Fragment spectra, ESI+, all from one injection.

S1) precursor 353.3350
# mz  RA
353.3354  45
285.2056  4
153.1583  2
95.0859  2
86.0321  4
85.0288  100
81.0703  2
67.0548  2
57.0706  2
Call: No annotation. tR 2.8 min.

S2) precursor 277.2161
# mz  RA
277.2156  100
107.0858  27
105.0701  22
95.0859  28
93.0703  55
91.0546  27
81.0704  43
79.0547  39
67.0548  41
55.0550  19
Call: Ion formula C18H29O2+; adduct and structure open. tR 2.5 min.
Peak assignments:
  55.0550 = C4H7+
  67.0548 = C5H7+
  79.0547 = C6H7+
  81.0704 = C6H9+
  91.0546 = C7H7+
  93.0703 = C7H9+
  95.0859 = C7H11+
  105.0701 = C8H9+
  107.0858 = C8H11+
  277.2156 = C18H29O2+ precursor

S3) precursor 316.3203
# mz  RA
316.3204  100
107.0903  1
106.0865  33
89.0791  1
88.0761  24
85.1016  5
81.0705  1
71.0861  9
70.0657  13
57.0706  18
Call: Ion formula C19H42NO2+; adduct and structure open. tR 2.7 min.
Peak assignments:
  57.0706 = C4H9+
  71.0861 = C5H11+
  85.1016 = C6H13+
  316.3204 = C19H42NO2+ precursor

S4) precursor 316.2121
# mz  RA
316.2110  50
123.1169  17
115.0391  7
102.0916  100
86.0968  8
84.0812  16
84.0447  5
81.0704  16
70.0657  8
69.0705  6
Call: Ion C16H30NO5+, likely [M+H]+ of C16H29NO5; structure open. tR 2.1 min.
Peak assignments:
  69.0705 = C5H9+
  70.0657 = C4H8N+
  81.0704 = C6H9+
  84.0447 = C4H6NO+
  84.0812 = C5H10N+
  86.0968 = C5H12N+
  102.0916 = C5H12NO+
  115.0391 = C5H7O3+
  123.1169 = C9H15+
  316.2110 = C16H30NO5+ precursor
Chance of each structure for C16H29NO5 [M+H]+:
  0.10 COC(=O)CCC(=O)OCCN1C(C)(C)CC(O)CC1(C)C
  0.04 CC1(C)CC(OC(=O)CCCC(=O)O)CC(C)(C)N1CCO (in silico)
  0.04 COC(=O)CCC(=O)OC1CC(C)(C)N(CCO)C(C)(C)C1 (in silico)
  0.82 not listed

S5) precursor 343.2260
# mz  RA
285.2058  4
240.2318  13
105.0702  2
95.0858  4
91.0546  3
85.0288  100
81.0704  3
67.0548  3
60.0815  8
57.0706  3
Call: Ion formula C22H31O3+; adduct and structure open. tR 2.7 min.
Peak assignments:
  85.0288 = C4H5O2+

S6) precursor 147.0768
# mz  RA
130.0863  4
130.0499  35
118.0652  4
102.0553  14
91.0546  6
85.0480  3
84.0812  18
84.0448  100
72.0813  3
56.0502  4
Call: [M+H]+ of Glutamine (C5H10N2O3); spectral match. N=C(O)CCC(N)C(=O)O. tR 2.2 min.
Peak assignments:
  56.0502 = C3H6N+ loss of C2H5NO3
  84.0448 = C4H6NO+ loss of CH5NO2
  102.0553 = C4H8NO2+ loss of CH3NO
  130.0499 = C5H8NO3+ loss of NH3

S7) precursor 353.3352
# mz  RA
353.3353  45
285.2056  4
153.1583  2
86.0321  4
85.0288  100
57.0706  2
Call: No confident match or formula. tR 2.7 min.

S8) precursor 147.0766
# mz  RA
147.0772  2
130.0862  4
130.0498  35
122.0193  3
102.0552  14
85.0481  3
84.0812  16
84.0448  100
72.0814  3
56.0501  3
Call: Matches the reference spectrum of Glutamine. Formula C5H10N2O3, ion [M+H]+, structure N=C(O)CCC(N)C(=O)O. tR 2.0 min.
Peak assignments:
  56.0501 = C3H6N+ loss of C2H5NO3
  84.0448 = C4H6NO+ loss of CH5NO2
  102.0552 = C4H8NO2+ loss of CH3NO
  130.0498 = C5H8NO3+ loss of NH3
  147.0772 = C5H11N2O3+ precursor

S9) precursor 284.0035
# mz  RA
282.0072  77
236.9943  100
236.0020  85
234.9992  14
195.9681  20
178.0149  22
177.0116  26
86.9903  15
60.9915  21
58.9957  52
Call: Not annotated. tR 2.4 min.

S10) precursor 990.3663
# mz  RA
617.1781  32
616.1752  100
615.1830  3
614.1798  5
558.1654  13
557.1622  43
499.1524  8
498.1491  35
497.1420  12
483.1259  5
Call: No confident match or formula. tR 2.8 min.

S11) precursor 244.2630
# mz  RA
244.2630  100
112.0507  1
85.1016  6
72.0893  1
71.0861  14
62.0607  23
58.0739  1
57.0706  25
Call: Ion formula C15H34NO+; adduct and structure open. tR 2.6 min.
Peak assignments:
  57.0706 = C4H9+
  62.0607 = C2H8NO+
  71.0861 = C5H11+
  85.1016 = C6H13+
  244.2630 = C15H34NO+ precursor

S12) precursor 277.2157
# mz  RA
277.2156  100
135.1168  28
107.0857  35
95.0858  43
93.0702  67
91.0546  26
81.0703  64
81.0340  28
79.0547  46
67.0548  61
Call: Ion formula C18H29O2+; adduct and structure open. tR 2.9 min.
Peak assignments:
  67.0548 = C5H7+
  79.0547 = C6H7+
  81.0340 = C5H5O+
  81.0703 = C6H9+
  91.0546 = C7H7+
  93.0702 = C7H9+
  95.0858 = C7H11+
  107.0857 = C8H11+
  135.1168 = C10H15+
  277.2156 = C18H29O2+ precursor

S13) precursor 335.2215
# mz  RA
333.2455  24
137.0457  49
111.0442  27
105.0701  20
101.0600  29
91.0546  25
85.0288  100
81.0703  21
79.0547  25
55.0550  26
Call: Ion formula C20H31O4+; adduct and structure open. tR 2.4 min.
Peak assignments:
  55.0550 = C4H7+
  79.0547 = C6H7+
  81.0703 = C6H9+
  85.0288 = C4H5O2+
  91.0546 = C7H7+
  101.0600 = C5H9O2+
  105.0701 = C8H9+
  111.0442 = C6H7O2+

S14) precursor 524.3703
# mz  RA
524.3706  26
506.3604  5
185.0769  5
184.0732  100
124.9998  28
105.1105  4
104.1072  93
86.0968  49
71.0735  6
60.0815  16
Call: Level 3: LPC 18:0 | C26H54NO7P | [M+H]+. tR 2.9 min.
Peak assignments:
  60.0815 = C3H10N+
  86.0968 = C5H12N+
  104.1072 = C5H14NO+
  124.9998 = C2H6O4P+
  184.0732 = C5H15NO4P+
  506.3604 = C26H53NO6P+ loss of H2O
  524.3706 = C26H55NO7P+ precursor

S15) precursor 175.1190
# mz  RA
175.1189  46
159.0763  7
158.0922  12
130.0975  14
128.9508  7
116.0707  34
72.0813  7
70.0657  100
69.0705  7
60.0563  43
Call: Tentative: Arginine (C6H14N4O2, [M+H]+), N=C(N)NCCCC(N)C(=O)O, or a close isomer. tR 2.0 min.
Peak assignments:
  70.0657 = C4H8N+
  72.0813 = C4H10N+
  116.0707 = C5H10NO2+ loss of CH5N3
  130.0975 = C5H12N3O+ loss of CH3NO
  158.0922 = C6H12N3O2+ loss of NH3
  175.1189 = C6H15N4O2+ precursor

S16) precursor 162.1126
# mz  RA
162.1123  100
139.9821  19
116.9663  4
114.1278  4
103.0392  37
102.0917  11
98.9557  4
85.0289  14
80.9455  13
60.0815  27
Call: Ion formula C7H16NO3+; adduct and structure open. tR 2.0 min.
Peak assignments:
  60.0815 = C3H10N+
  85.0289 = C4H5O2+ loss of C3H11NO
  102.0917 = C5H12NO+ loss of C2H4O2
  103.0392 = C4H7O3+ loss of C3H9N
  162.1123 = C7H16NO3+ precursor

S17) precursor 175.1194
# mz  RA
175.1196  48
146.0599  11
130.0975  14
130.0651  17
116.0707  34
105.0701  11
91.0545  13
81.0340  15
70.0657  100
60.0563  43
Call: Tentative: Arginine (C6H14N4O2, [M+H]+), N=C(N)NCCCC(N)C(=O)O, or a close isomer. tR 2.2 min.
Peak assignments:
  70.0657 = C4H8N+
  116.0707 = C5H10NO2+ loss of CH5N3
  130.0975 = C5H12N3O+ loss of CH3NO
  175.1196 = C6H15N4O2+ precursor

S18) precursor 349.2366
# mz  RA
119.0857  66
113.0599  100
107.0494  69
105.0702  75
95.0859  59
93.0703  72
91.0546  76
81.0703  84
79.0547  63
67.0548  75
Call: Ion formula C21H33O4+; adduct and structure open. tR 2.8 min.
Peak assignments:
  67.0548 = C5H7+
  79.0547 = C6H7+
  81.0703 = C6H9+
  91.0546 = C7H7+
  93.0703 = C7H9+
  95.0859 = C7H11+
  105.0702 = C8H9+
  107.0494 = C7H7O+
  113.0599 = C6H9O2+
  119.0857 = C9H11+

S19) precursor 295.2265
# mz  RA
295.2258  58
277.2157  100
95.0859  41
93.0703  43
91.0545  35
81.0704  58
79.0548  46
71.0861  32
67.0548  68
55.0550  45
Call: Ion formula C18H31O3+; adduct and structure open. tR 2.5 min.
Peak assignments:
  55.0550 = C4H7+
  67.0548 = C5H7+
  71.0861 = C5H11+
  79.0548 = C6H7+
  81.0704 = C6H9+
  91.0545 = C7H7+
  93.0703 = C7H9+
  95.0859 = C7H11+
  277.2157 = C18H29O2+ loss of H2O
  295.2258 = C18H31O3+ precursor

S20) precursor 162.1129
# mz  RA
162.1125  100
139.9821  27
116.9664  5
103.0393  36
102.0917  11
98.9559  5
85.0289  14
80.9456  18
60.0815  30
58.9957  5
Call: Ion formula C7H16NO3+; adduct and structure open. tR 2.2 min.
Peak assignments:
  60.0815 = C3H10N+
  85.0289 = C4H5O2+ loss of C3H11NO
  102.0917 = C5H12NO+ loss of C2H4O2
  103.0393 = C4H7O3+ loss of C3H9N
  162.1125 = C7H16NO3+ precursor

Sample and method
Source: Mus musculus
Instrument: Q Exactive
Study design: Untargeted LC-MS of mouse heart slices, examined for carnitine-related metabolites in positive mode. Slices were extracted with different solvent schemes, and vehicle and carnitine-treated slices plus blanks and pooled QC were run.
Run details: latitude and longitude as deposited: 35.19 N, 97.44 W; method: C8 column, positive mode, Q Exactive; extract: methanol-water (1:1); treatment: vehicle; material: heart slices
Title: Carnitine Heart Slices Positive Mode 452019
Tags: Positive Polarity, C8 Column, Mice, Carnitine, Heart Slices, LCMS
